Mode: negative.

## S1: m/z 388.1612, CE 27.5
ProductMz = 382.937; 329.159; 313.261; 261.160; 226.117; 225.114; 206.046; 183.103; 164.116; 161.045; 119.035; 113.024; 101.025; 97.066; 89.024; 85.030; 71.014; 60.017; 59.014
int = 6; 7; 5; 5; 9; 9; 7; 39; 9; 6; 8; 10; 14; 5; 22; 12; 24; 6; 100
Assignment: No confident match or formula.

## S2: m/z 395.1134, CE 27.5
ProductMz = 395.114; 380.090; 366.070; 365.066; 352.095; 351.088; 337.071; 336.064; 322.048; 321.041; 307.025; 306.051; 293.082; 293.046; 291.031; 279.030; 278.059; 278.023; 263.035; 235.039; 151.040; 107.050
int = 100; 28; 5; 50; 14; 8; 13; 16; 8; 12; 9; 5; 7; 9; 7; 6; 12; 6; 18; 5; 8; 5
ann = C22H19O7- (precursor); C21H16O7-•; -; C20H13O7-; C20H16O6-•; C20H15O6-; -; C19H12O6-•; C18H10O6-•; -; -; -; C18H13O4-; C17H9O5-; -; -; C17H10O4-•; -; -; -; C8H7O3-; C7H7O-
Assignment: Ion C22H19O7-, likely [M-H]- of C22H20O7; structure open.
Ranked candidates for C22H20O7 [M-H]-: beta-Apopicropodophyllin, COc1cc(C2C3=C(COC3=O)Cc3cc4c(cc32)OCO4)cc(OC)c1OC 0.07; 3,4-bis[(3,4-dimethoxyphenyl)methylidene]oxolane-2,5-dione, COc1ccc(C=C2C(=O)OC(=O)C2=Cc2ccc(OC)c(OC)c2)cc1OC 0.06; COc1ccc(-c2c3c(c(O)c4cc(OC)c(OC)cc24)C(=O)OC3)cc1OC 0.04; none of these 0.83

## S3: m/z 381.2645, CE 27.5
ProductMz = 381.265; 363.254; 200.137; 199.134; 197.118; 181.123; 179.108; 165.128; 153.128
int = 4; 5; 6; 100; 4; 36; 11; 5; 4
ann = C22H37O5- (precursor); C22H35O4-; -; C11H19O3-; C11H17O3-; C11H17O2-; C11H15O2-; C11H17O-; -
Assignment: Composition C22H37O5-; not identified further.

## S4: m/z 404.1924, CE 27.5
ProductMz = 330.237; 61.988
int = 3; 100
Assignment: Formula only (level 4): ion C18H30NO9-; adduct uncertain.

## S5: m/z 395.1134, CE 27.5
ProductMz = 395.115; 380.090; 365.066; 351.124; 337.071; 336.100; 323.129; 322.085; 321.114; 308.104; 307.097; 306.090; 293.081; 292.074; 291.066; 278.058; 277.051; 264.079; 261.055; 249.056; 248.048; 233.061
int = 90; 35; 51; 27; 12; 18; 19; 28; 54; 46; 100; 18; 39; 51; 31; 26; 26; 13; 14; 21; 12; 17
ann = C22H19O7- (precursor); C21H16O7-•; C20H13O7-; C21H19O5-; -; C20H16O5-•; C20H19O4-; C19H14O5-•; C20H17O4-; -; C19H15O4-; C19H14O4-•; -; C18H12O4-•; C18H11O4-; C17H10O4-•; C17H9O4-; C17H12O3-•; C17H9O3-; C16H9O3-; -; C16H9O2-
Assignment: Composition C22H19O7-; not identified further.

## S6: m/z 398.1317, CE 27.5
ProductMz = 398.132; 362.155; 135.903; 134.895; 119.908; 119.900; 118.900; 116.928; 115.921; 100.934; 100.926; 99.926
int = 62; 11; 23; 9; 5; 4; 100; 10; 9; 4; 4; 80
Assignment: No confident match or formula.

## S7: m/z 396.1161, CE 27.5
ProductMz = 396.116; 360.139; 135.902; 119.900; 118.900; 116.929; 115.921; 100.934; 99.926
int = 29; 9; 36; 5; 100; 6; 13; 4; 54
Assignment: No annotation.

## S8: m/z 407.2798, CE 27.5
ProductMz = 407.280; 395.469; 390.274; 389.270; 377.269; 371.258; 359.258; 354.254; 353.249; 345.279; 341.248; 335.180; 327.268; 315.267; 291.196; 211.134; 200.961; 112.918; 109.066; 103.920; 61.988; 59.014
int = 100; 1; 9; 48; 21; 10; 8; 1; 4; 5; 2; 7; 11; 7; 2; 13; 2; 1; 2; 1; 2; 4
ann = C24H39O5- (precursor); -; -; C24H37O4-; C23H37O4-; -; C23H35O3-; -; C24H33O2-; -; -; -; -; -; C18H27O3-; C12H19O3-; -; -; C7H9O-; -; -; C2H3O2-
Assignment: Ion C24H39O5-, likely [M-H]- of C24H40O5; structure open.
Ranked candidates for C24H40O5 [M-H]-: O=C(O)CCCC1CCC2C(CC(O)C2C=CC(O)CCC2CCCCC2)OC1 0.07; 3alpha,11beta,12beta-Trihydroxy-5beta-cholan-24-oic Acid, CC(CCC(=O)O)C1CCC2C3CCC4CC(O)CCC4(C)C3C(O)C(O)C12C 0.07; CC(CCC(=O)O)C1CCC2C3CCC4CC(O)CCC4(C)C3(O)C(O)CC12C 0.05; CC(CCC(=O)O)C1CCC2C3CCC4C(O)C(O)CCC4(C)C3CCC12CO (in silico) 0.03; none of these 0.78

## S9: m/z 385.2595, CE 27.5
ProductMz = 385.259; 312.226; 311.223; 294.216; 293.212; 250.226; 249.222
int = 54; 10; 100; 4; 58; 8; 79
ann = C21H37O6- (precursor); -; C18H31O4-; -; C18H29O3-; -; C17H29O-
Assignment: Composition C21H37O6-; not identified further. Likely class: Fatty Acyls.

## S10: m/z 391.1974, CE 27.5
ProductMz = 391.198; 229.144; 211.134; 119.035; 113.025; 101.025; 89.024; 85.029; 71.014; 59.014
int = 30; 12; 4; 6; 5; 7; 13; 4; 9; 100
ann = C18H31O9- (precursor); C12H21O4-; C12H19O3-; C4H7O4-; C5H5O3-; C4H5O3-; C3H5O3-; -; C3H3O2-; C2H3O2-
Assignment: Composition C18H31O9-; not identified further. Likely class: Fatty Acyls.

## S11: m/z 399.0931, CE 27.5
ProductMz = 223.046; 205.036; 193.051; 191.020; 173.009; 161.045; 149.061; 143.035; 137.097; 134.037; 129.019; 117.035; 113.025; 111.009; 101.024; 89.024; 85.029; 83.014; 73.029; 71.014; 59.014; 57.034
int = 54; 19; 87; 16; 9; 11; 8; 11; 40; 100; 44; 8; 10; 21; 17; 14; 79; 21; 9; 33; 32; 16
ann = C7H11O8-; C7H9O7-; C10H9O4-; C6H7O7-; C6H5O6-; C6H9O5-; C9H9O2-; C6H7O4-; C9H13O-; C8H6O2-•; C5H5O4-; C8H5O-; C5H5O3-; C5H3O3-; C4H5O3-; C3H5O3-; C4H5O2-; C4H3O2-; C3H5O2-; C3H3O2-; C2H3O2-; C3H5O-
Assignment: Ion C17H19O11-, likely [M-H]- of C17H20O11; structure open.
Ranked candidates for C17H20O11 [M-H]-: COc1cc(C=CC(=O)OC(C(=O)O)C(O)C(OC)C(O)C(=O)O)ccc1O 0.10; COC(=O)C(OC(=O)C=Cc1ccc(O)c(OC)c1)C(O)C(O)C(O)C(=O)O (in silico) 0.08; none of these 0.82

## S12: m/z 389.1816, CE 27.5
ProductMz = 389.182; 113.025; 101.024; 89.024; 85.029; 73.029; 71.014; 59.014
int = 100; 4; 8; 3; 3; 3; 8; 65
ann = C18H29O9- (precursor); C5H5O3-; C4H5O3-; C3H5O3-; C4H5O2-; C3H5O2-; C3H3O2-; C2H3O2-
Assignment: Ion C18H29O9-, likely [M-H]- of C18H30O9; structure open. Likely class: Prenol lipids.

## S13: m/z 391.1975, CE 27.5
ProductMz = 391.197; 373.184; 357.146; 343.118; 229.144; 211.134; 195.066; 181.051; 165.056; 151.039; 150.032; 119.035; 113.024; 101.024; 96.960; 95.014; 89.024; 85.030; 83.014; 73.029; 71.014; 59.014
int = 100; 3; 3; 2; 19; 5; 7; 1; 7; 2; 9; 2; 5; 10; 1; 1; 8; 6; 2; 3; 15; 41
ann = C18H31O9- (precursor); -; -; -; C12H21O4-; C12H19O3-; C10H11O4-; -; C9H9O3-; -; C8H6O3-•; C4H7O4-; C5H5O3-; C4H5O3-; -; -; C3H5O3-; C4H5O2-; C4H3O2-; C3H5O2-; C3H3O2-; C2H3O2-
Assignment: Ion C18H31O9-, likely [M-H]- of C18H32O9; structure open.

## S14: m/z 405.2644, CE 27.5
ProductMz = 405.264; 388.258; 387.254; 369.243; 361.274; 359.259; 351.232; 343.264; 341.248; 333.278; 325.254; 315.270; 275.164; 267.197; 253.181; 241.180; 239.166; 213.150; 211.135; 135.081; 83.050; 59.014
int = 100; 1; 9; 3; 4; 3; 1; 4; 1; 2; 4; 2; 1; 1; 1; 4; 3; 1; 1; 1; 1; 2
ann = C24H37O5- (precursor); -; C24H35O4-; C24H33O3-; -; C23H35O3-; -; C23H35O2-; C23H33O2-; -; C23H33O-; C22H35O-; -; C16H27O3-; C15H25O3-; -; C14H23O3-; C12H21O3-; C12H19O3-; C9H11O-; C5H7O-; C2H3O2-
Assignment: Composition C24H37O5-; not identified further. Likely class: Steroids and steroid derivatives.

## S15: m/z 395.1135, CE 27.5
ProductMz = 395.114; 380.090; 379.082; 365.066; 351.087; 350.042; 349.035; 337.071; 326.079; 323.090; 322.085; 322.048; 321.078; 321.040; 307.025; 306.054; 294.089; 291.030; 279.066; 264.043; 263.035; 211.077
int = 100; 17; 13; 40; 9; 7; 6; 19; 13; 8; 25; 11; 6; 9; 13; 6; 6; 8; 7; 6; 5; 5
ann = C22H19O7- (precursor); C21H16O7-•; C21H15O7-; C20H13O7-; C20H15O6-; -; -; C19H13O6-; C18H14O6-•; -; C19H14O5-•; C18H10O6-•; C19H13O5-; -; -; C18H10O5-•; -; -; C17H11O4-; -; -; C14H11O2-
Assignment: Composition C22H19O7-; not identified further.

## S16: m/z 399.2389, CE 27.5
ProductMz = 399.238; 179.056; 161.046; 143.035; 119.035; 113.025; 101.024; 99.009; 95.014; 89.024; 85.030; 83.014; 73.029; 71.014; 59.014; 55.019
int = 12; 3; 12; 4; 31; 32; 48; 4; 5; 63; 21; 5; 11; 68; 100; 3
ann = C21H35O7- (precursor); -; C6H9O5-; C6H7O4-; C4H7O4-; C5H5O3-; C4H5O3-; C4H3O3-; C5H3O2-; C3H5O3-; C4H5O2-; C4H3O2-; C3H5O2-; C3H3O2-; C2H3O2-; -
Assignment: Ion C21H35O7-, likely [M-H]- of C21H36O7; structure open. Likely class: Prenol lipids.

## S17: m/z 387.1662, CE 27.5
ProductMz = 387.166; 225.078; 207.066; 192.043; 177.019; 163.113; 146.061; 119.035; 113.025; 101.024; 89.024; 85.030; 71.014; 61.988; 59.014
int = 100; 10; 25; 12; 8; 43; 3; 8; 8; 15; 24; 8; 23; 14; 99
ann = C18H27O9- (precursor); C11H13O5-; C11H11O4-; C10H8O4-•; C9H5O4-; C11H15O-; -; C4H7O4-; C5H5O3-; C4H5O3-; C3H5O3-; C4H5O2-; C3H3O2-; -; C2H3O2-
Assignment: Composition C18H27O9-; not identified further. Likely class: Fatty Acyls.

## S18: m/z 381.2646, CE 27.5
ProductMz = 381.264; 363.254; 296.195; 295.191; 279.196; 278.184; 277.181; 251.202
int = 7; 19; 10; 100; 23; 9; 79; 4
ann = C22H37O5- (precursor); C22H35O4-; -; C17H27O4-; C17H27O3-; -; C17H25O3-; -
Assignment: Composition C22H37O5-; not identified further. Likely class: Fatty Acyls.

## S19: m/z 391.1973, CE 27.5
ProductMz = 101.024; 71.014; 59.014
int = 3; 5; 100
ann = -; C3H3O2-; C2H3O2-
Assignment: Composition C18H31O9-; not identified further. Likely class: Fatty Acyls.

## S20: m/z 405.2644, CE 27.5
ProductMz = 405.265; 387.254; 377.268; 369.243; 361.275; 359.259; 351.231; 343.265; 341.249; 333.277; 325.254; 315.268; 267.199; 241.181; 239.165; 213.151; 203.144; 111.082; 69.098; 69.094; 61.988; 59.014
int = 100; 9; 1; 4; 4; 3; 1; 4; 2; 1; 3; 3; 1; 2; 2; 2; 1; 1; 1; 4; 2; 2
ann = C24H37O5- (precursor); C24H35O4-; -; C24H33O3-; C23H37O3-; C23H35O3-; -; C23H35O2-; C23H33O2-; -; C23H33O-; -; -; C14H25O3-; C14H23O3-; C12H21O3-; C14H19O-; C7H11O-; -; -; -; C2H3O2-
Assignment: Composition C24H37O5-; not identified further. Likely class: Steroids and steroid derivatives.

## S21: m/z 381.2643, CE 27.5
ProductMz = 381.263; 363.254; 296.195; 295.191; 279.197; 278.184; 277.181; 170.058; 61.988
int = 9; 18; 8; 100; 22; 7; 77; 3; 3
ann = C22H37O5- (precursor); C22H35O4-; -; C17H27O4-; C17H27O3-; -; C17H25O3-; -; -
Assignment: Composition C22H37O5-; not identified further. Likely class: Fatty Acyls.

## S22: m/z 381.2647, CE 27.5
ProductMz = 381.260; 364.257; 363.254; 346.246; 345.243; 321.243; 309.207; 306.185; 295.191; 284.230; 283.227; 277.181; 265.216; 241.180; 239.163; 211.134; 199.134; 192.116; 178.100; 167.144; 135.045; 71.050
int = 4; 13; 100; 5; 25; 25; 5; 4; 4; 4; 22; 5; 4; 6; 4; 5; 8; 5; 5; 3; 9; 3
ann = -; -; C22H35O4-; -; -; C20H33O3-; C18H29O4-; -; C17H27O4-; -; C17H31O3-; C17H25O3-; -; C14H25O3-; -; C12H19O3-; C11H19O3-; -; -; -; C8H7O2-; -
Assignment: Composition C22H37O5-; not identified further.

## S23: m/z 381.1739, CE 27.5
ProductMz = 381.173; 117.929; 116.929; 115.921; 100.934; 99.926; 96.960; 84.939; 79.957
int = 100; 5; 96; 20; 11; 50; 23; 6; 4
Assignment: Unknown.

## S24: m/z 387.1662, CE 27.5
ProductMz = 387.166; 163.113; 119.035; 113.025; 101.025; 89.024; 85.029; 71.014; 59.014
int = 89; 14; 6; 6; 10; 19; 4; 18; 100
ann = C18H27O9- (precursor); C11H15O-; C4H7O4-; C5H5O3-; C4H5O3-; C3H5O3-; -; C3H3O2-; C2H3O2-
Assignment: Ion C18H27O9-, likely [M-H]- of C18H28O9; structure open. Likely class: Fatty Acyls.
Ranked candidates for C18H28O9 [M-H]-: 12:4+3O fatty acyl hexoside, O=C(O)CC1CCC(=O)C1CC=CCCOC1OC(CO)C(O)C(O)C1O 0.30; CC=CC(CC1C(=O)CCC1CC(=O)O)OC1OC(CO)C(O)C(O)C1O 0.07; beta-Glucopyranosyl-11-hydroxyjasmonic acid, CC(C=CCC1C(=O)CCC1CC(=O)O)OC1OC(CO)C(O)C(O)C1O 0.05; O=C(O)CC1CCC(=O)C1CC=CCCOC1C(CO)OC(O)C(O)C1O 0.04; CCC=CCC1C(=O)CC(OC2OC(CO)C(O)C(O)C2O)C1CC(=O)O 0.04; none of these 0.50

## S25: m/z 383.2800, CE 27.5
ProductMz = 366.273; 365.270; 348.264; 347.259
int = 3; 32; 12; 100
ann = -; C22H37O4-; -; C22H35O3-
Assignment: Ion C22H39O5-, likely [M-H]- of C22H40O5; structure open. Likely class: Fatty Acyls.
Ranked candidates for C22H40O5 [M-H]-: CCCCC(C)CC(O)CCC1C(O)CC(=O)C1CCCCCCC(=O)O (in silico) 0.07; CCCCC(C)(O)CC=CC1C(O)CC(=O)C1CCCCCCC(O)CO 0.03; CCCCC(C)(C)C(O)CCC1C(O)CC(=O)C1CCCCCCC(=O)O (in silico) 0.03; none of these 0.87

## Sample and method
Source given for the study: Rostellularia procumbens
MS platform: Q Exactive
Study: Reference metabolome of Rostellularia procumbens, several tissues, redundant spectra removed
